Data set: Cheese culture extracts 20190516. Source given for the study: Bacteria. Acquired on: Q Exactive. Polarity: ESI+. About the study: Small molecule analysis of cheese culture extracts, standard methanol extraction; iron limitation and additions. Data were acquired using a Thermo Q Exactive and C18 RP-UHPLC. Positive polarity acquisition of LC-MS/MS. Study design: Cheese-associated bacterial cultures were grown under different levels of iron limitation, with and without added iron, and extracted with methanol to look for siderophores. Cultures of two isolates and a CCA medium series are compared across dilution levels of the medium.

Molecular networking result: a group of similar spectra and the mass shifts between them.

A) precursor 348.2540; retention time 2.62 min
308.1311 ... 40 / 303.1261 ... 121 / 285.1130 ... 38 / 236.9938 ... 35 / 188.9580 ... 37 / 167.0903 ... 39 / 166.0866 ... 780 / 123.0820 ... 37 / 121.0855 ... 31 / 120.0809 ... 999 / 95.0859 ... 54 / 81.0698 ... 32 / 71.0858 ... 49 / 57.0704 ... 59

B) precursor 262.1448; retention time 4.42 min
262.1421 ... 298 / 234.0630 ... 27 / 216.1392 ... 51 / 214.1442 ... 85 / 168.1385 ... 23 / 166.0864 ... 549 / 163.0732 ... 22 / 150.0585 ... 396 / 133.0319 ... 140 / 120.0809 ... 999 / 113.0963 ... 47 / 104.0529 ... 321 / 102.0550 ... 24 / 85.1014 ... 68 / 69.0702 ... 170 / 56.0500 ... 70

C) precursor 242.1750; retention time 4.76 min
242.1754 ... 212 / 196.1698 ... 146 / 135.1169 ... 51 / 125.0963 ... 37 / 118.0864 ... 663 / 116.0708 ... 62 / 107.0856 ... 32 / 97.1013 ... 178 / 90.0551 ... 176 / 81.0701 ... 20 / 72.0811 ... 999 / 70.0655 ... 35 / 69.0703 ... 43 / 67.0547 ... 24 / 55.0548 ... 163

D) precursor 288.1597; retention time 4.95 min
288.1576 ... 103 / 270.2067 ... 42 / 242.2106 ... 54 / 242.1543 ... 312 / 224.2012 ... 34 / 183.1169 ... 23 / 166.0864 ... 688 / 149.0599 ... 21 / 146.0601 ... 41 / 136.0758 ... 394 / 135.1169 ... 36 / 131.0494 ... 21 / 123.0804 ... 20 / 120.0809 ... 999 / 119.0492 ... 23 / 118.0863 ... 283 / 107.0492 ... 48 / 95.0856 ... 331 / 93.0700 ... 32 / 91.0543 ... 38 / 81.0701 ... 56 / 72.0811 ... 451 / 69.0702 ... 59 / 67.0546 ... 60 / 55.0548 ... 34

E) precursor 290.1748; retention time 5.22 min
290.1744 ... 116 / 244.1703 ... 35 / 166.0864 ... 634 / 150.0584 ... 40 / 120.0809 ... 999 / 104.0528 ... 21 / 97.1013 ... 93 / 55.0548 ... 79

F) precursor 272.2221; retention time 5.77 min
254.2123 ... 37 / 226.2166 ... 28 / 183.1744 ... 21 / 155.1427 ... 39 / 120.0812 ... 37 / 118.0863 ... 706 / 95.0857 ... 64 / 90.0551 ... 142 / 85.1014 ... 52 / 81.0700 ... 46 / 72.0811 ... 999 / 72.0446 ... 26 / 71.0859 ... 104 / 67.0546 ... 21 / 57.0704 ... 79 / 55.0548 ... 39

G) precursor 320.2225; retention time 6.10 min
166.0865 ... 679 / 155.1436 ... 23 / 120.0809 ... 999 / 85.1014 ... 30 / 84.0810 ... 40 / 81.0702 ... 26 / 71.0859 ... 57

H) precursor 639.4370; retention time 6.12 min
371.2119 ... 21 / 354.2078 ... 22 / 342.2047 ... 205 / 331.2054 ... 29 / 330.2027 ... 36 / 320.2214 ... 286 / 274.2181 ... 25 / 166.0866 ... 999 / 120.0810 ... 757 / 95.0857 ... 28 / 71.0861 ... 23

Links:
G - E: 30.0476 (+C2H6)
G - F: 48.0003 (+C4)
A - G: 28.0316 (+C2H4)
H - G: 319.2145 (+C19H29NO3)
E - C: 47.9999 (+C4)
E - B: 28.0301 (+C2H4)
E - D: 2.0151 (+H2)

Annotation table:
G: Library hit: Phe-C10:0; C19H29NO3; [M+H]+; CCCCCCCCCC(=O)NC(Cc1ccccc1)C(=O)O.
E: Assigned ions: 166.0864 C9H12NO2+, 120.0809 C8H10N+, 97.1013 C7H13+, 55.0548 C4H7+. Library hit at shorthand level: FA 8:1 amide of phenylalanine | C17H23NO3 | [M+H]+. Double-bond position and branching are not determined.
F: Fragments: 118.0863 C5H12NO2+, 90.0551 C3H8NO2+, 72.0811 C4H10N+, 71.0859 C5H11+. Level 3: related to the [M+H]+ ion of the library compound, CCCCCCCCCCCCCC(=O)NC(CCC)C(=O)O, with -C4H8 (-56.0626 Da). (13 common, 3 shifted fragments) Formula C15H29NO3, [M+H]+. Suggests C4H8 fewer (shorter chain).
A: Putatively N-Dodecanoylphenylalanine (C21H33NO3, [M+H]+): CCCCCCCCCCCC(=O)NC(Cc1ccccc1)C(=O)O The spectrum does not place double bonds or branches.
H: Composition C38H59N2O6+; not identified further. Likely class: Carboxylic acids and derivatives.
C: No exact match. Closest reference: 3-hydroxylauroyl valine, CCCCCCCCCC(O)CC(=O)NC(C(=O)O)C(C)C ([M+H-H2O]+ 298.2377), shifted by -56.0626 (-C4H8). 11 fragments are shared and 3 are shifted. Ion formula C13H24NO3+. The formula is firmer than the structure.
B: C15H20NO3+; most likely C15H19NO3 as [M+H]+. No structure assigned.
D: Peaks explained: 166.0864 C9H12NO2+, 120.0809 C8H10N+. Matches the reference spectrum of FA 8:2 amide of phenylalanine: C17H21NO3, ion [M+H]+. Double-bond position and branching are not determined. Belongs to N-acyl amide.
